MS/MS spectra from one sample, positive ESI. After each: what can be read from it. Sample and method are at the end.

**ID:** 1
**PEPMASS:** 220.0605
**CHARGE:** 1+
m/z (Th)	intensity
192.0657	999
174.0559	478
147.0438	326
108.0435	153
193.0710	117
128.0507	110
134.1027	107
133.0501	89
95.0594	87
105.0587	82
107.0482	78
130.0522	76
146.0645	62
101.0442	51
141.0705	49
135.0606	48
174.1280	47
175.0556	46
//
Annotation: Ion formula C11H10NO4+; adduct and structure open. RT = 41 s.
Peak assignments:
  107.0482 C7H7O+
  108.0435 C6H6NO+
  147.0438 C9H7O2+ (loss of C2H3NO2)
  174.0559 C10H8NO2+ (loss of CH2O2)
  192.0657 C10H10NO3+ (loss of CO)
Possible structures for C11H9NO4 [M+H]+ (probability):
  4-hydroxy-8-methoxyquinoline-2-carboxylic acid, COc1cccc2c(O)cc(C(=O)O)nc12: 0.25
  other: 0.75

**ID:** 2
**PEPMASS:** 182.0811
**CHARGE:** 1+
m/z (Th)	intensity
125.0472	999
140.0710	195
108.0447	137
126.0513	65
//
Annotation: Ion C9H12NO3+, likely [M+H]+ of C9H11NO3; structure open. RT = 62 s.
Peak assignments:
  108.0447 C6H6NO+ (loss of C3H6O2)
  125.0472 C6H7NO2+•
  140.0710 C7H10NO2+ (loss of C2H2O)

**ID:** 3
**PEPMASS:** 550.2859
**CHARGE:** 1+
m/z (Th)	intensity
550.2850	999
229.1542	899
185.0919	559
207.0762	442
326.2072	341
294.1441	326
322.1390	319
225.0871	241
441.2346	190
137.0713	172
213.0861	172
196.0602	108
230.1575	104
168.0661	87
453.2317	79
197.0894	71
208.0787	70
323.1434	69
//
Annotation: Ion C26H40N5O8+, likely [M+H]+ of C26H39N5O8; structure open. RT = 189 s.
Peak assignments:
  137.0713 C7H9N2O+
  168.0661 C8H10NO3+
  185.0919 C8H13N2O3+
  196.0602 C9H10NO4+
  207.0762 C10H11N2O3+
  213.0861 C9H13N2O4+
  225.0871 C10H13N2O4+
  229.1542 C11H21N2O3+
  294.1441 C14H20N3O4+
  322.1390 C15H20N3O5+
  326.2072 C16H28N3O4+
  441.2346 C20H33N4O7+
  550.2850 precursor

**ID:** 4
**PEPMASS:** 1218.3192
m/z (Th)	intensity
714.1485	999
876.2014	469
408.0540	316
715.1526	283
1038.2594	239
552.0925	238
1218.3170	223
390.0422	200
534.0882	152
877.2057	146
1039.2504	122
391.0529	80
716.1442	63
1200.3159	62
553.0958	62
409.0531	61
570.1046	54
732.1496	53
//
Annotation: Unassigned. RT = 196 s

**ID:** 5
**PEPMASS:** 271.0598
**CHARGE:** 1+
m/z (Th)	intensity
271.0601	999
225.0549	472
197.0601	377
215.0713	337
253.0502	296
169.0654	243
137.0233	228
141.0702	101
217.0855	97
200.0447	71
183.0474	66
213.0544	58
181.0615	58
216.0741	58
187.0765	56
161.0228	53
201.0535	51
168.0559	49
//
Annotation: Ion formula C15H11O5+; adduct and structure open. RT = 213 s.
Peak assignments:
  137.0233 C7H5O3+
  141.0702 C11H9+
  161.0228 C9H5O3+
  169.0654 C12H9O+
  197.0601 C13H9O2+ (loss of C2H2O3)
  213.0544 C13H9O3+ (loss of C2H2O2)
  215.0713 C13H11O3+ (loss of C2O2)
  225.0549 C14H9O3+ (loss of CH2O2)
  253.0502 C15H9O4+ (loss of H2O)
  271.0601 precursor

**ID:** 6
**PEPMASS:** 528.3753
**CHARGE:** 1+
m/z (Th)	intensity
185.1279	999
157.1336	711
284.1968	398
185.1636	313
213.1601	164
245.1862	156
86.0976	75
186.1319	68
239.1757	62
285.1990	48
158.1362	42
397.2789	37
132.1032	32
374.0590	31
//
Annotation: Ion C26H50N5O6+, likely [M+H]+ of C26H49N5O6; structure open. RT = 231 s.
Peak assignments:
  157.1336 C8H17N2O+
  185.1279 C9H17N2O2+
  213.1601 C11H21N2O2+
  239.1757 C13H23N2O2+
  245.1862 C12H25N2O3+
  284.1968 C14H26N3O3+

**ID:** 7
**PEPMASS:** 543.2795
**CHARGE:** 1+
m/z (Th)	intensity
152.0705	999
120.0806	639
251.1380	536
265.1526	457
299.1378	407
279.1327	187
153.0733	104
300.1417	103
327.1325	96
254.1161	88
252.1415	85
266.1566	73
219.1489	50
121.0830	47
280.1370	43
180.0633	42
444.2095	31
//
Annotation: Ion C28H39N4O7+, likely [M+H]+ of C28H38N4O7; structure open. Class: Polypeptides. RT = 234 s.
Peak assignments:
  120.0806 C8H10N+
  152.0705 C8H10NO2+
  219.1489 C13H19N2O+

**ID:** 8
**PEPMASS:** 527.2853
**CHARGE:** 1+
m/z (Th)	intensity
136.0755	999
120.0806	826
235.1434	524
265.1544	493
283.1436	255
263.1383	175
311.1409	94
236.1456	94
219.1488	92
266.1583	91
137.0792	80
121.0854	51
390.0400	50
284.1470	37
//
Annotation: Ion C28H39N4O6+, likely [M+H]+ of C28H38N4O6; structure open. Class: Polypeptides. RT = 246 s.
Peak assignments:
  120.0806 C8H10N+
  136.0755 C8H10NO+
  219.1488 C13H19N2O+
  235.1434 C13H19N2O2+
  263.1383 C14H19N2O3+
  265.1544 C14H21N2O3+
  283.1436 C17H19N2O2+
Possible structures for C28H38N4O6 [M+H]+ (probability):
  CC(C)C(N)C(=O)NC(Cc1ccc(O)cc1)C(=O)NC(Cc1ccccc1)C(=O)NC(C(=O)O)C(C)C (in silico): 0.19
  other: 0.81

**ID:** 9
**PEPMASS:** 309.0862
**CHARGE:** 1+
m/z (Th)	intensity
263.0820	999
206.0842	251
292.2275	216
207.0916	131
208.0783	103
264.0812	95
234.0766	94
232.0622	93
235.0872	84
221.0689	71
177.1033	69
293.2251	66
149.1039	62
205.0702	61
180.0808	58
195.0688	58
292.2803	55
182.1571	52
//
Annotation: Ion C17H13N2O4+, likely [M+H]+ of C17H12N2O4; structure open. RT = 246 s.
Peak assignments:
  180.0808 C13H10N+
  206.0842 C14H10N2+•
  207.0916 C14H11N2+
  235.0872 C15H11N2O+ (loss of C2H2O3)
  263.0820 C16H11N2O2+ (loss of CH2O2)
Possible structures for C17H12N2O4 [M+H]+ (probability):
  Flazin, O=C(O)c1cc2c([nH]c3ccccc32)c(-c2ccc(CO)o2)n1: 0.53
  O=C1c2ncccc2-c2[nH]c(=O)c3cc(CO)c(CO)cc3c21: 0.07
  Chaetominedione, O=c1[nH]c(O)c2cc3ccccc3nc2c1-c1ccc(CO)o1: 0.04
  other: 0.36

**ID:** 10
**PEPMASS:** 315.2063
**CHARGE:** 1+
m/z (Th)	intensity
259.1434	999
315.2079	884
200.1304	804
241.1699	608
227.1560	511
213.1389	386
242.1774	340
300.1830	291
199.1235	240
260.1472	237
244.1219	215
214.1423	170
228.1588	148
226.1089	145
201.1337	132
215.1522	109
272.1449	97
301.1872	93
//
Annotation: Ion formula C19H27N2O2+; adduct and structure open. RT = 267 s.
Peak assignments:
  199.1235 C13H15N2+
  200.1304 C13H16N2+•
  213.1389 C14H17N2+
  241.1699 C16H21N2+ (loss of C3H6O2)
  242.1774 C16H22N2+•
  259.1434 C15H19N2O2+ (loss of C4H8)
  300.1830 C18H24N2O2+•
  315.2079 precursor

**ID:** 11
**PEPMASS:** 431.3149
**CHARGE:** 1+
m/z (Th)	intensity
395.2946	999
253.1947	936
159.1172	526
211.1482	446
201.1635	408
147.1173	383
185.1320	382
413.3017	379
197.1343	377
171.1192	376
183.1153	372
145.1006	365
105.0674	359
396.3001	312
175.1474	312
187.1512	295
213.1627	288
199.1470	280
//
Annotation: Ion formula C27H43O4+; adduct and structure open. Class: Steroids and steroid derivatives. RT = 269 s.
Peak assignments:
  145.1006 C11H13+
  147.1173 C11H15+
  159.1172 C12H15+
  175.1474 C13H19+
  185.1320 C14H17+
  201.1635 C15H21+
  211.1482 C16H19+
  253.1947 C19H25+
  395.2946 C27H39O2+ (loss of 2 H2O)

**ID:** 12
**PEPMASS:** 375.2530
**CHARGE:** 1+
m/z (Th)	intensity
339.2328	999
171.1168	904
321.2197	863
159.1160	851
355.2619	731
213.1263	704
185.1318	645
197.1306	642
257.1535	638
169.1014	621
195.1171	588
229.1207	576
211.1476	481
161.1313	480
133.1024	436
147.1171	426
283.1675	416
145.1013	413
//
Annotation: Ion formula C23H35O4+; adduct and structure open. Class: Steroids and steroid derivatives. RT = 272 s.
Peak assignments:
  145.1013 C11H13+
  147.1171 C11H15+
  159.1160 C12H15+
  169.1014 C13H13+
  171.1168 C13H15+
  185.1318 C14H17+
  195.1171 C15H15+
  211.1476 C16H19+
  257.1535 C17H21O2+
  339.2328 C23H31O2+ (loss of 2 H2O)
Possible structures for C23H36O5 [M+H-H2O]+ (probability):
  CC(CC(=O)O)C1CCC2C3C(O)CC4CC(=O)CCC4(C)C3CC(O)C12C: 0.23
  CC(CCC(=O)O)C1CCC2C3C(O)CC4CC(O)CCC4(C)C3CC3OC312: 0.13
  other: 0.64

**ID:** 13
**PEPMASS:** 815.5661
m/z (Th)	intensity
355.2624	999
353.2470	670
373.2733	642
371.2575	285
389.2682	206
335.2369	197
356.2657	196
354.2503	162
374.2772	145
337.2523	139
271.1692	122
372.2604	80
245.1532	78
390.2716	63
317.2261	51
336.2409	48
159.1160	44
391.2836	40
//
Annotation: Not annotated. RT = 293 s

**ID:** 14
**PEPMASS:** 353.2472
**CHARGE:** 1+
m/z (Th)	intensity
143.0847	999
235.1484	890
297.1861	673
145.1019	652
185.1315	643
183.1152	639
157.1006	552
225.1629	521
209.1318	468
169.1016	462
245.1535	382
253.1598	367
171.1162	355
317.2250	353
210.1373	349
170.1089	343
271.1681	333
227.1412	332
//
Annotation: Ion formula C24H33O2+; adduct and structure open. Class: Steroids and steroid derivatives. RT = 293 s.
Peak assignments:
  143.0847 C11H11+
  145.1019 C11H13+
  157.1006 C12H13+
  169.1016 C13H13+
  170.1089 C13H14+•
  171.1162 C13H15+
  209.1318 C16H17+
  225.1629 C17H21+
  235.1484 C18H19+
  245.1535 C16H21O2+

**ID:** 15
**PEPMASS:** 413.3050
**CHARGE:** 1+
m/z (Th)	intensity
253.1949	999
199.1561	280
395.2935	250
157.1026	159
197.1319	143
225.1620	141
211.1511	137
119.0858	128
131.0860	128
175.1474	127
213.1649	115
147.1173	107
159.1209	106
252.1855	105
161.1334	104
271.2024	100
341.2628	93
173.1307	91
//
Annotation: Ion formula C27H41O3+; adduct and structure open. RT = 308 s.
Peak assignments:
  119.0858 C9H11+
  131.0860 C10H11+
  147.1173 C11H15+
  161.1334 C12H17+
  175.1474 C13H19+
  197.1319 C15H17+
  253.1949 C19H25+
  395.2935 C27H39O2+ (loss of H2O)
Possible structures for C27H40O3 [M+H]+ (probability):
  Episceptrumgenin, C=C1CCC2(OC1)OC1CC3C4CC=C5CC(O)CCC5(C)C4CCC3(C)C1C2C: 0.10
  C=C1CCC2(OC1)OC1CC3C4CC=C5CCCC(O)C5(C)C4CCC3(C)C1C2C: 0.05
  other: 0.85

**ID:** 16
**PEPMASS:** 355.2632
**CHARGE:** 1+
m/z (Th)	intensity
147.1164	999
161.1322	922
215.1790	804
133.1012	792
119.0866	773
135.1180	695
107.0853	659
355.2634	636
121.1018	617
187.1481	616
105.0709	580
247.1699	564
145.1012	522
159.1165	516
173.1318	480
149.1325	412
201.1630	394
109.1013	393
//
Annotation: Ion formula C24H35O2+; adduct and structure open. Class: Steroids and steroid derivatives. RT = 314 s.
Peak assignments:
  107.0853 C8H11+
  109.1013 C8H13+
  121.1018 C9H13+
  133.1012 C10H13+
  145.1012 C11H13+
  147.1164 C11H15+
  149.1325 C11H17+
  159.1165 C12H15+
  161.1322 C12H17+
  173.1318 C13H17+
  187.1481 C14H19+
  201.1630 C15H21+
  215.1790 C16H23+
  247.1699 C16H23O2+
  355.2634 precursor

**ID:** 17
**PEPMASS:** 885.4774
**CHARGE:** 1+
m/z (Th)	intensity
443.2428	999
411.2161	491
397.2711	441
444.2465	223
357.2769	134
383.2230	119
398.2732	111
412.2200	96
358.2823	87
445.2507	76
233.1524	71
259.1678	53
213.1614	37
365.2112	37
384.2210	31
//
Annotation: Ion formula C52H69O12+; adduct and structure open. RT = 324 s.
Peak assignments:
  383.2230 C24H31O4+
  411.2161 C25H31O5+
  443.2428 C26H35O6+

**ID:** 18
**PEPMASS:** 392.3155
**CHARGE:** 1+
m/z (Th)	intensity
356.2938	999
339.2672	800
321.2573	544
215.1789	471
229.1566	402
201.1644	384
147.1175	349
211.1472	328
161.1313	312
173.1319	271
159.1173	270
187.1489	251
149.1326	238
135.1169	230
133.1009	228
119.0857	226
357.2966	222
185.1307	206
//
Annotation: Ion formula C24H42NO3+; adduct and structure open. Class: Steroids and steroid derivatives. RT = 328 s.
Peak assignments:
  119.0857 C9H11+
  133.1009 C10H13+
  135.1169 C10H15+
  147.1175 C11H15+
  149.1326 C11H17+
  159.1173 C12H15+
  173.1319 C13H17+
  187.1489 C14H19+
  201.1644 C15H21+
  211.1472 C16H19+
  215.1789 C16H23+
  321.2573 C24H33+ (loss of H9NO3)
  339.2672 C24H35O+ (loss of 2 H2O + NH3)
  356.2938 C24H38NO+ (loss of 2 H2O)

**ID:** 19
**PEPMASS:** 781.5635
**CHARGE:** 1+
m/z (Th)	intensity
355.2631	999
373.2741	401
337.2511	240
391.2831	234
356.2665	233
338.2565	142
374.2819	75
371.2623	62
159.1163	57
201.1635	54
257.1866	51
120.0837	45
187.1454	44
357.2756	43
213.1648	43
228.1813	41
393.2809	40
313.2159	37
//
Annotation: Ion formula C48H77O8+; adduct and structure open. Class: Steroids and steroid derivatives. RT = 349 s.
Peak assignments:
  159.1163 C12H15+
  201.1635 C15H21+
  355.2631 C24H35O2+
  373.2741 C24H37O3+
  391.2831 C24H39O4+

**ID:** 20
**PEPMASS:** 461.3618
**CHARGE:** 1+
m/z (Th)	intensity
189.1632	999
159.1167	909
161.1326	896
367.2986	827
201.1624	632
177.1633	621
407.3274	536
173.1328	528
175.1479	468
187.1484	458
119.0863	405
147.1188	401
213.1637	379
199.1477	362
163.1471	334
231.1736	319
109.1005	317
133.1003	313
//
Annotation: Ion C29H49O4+, likely [M+H]+ of C29H48O4; structure open. RT = 383 s.
Peak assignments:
  109.1005 C8H13+
  119.0863 C9H11+
  133.1003 C10H13+
  159.1167 C12H15+
  161.1326 C12H17+
  173.1328 C13H17+
  175.1479 C13H19+
  177.1633 C13H21+
  187.1484 C14H19+
  189.1632 C14H21+
  199.1477 C15H19+
  213.1637 C16H21+
  231.1736 C16H23O+
  367.2986 C26H39O+ (loss of C3H10O3)

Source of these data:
Species: Mus musculus
MS platform: impact
Study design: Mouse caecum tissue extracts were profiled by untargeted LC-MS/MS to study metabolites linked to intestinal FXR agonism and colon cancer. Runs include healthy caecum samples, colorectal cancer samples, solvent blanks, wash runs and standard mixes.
Run details: method: C18 RP-UHPLC, Bruker Maxis Impact, positive ESI; health: healthy; extract: methanol-water (1:1); material: caecum tissue
Title: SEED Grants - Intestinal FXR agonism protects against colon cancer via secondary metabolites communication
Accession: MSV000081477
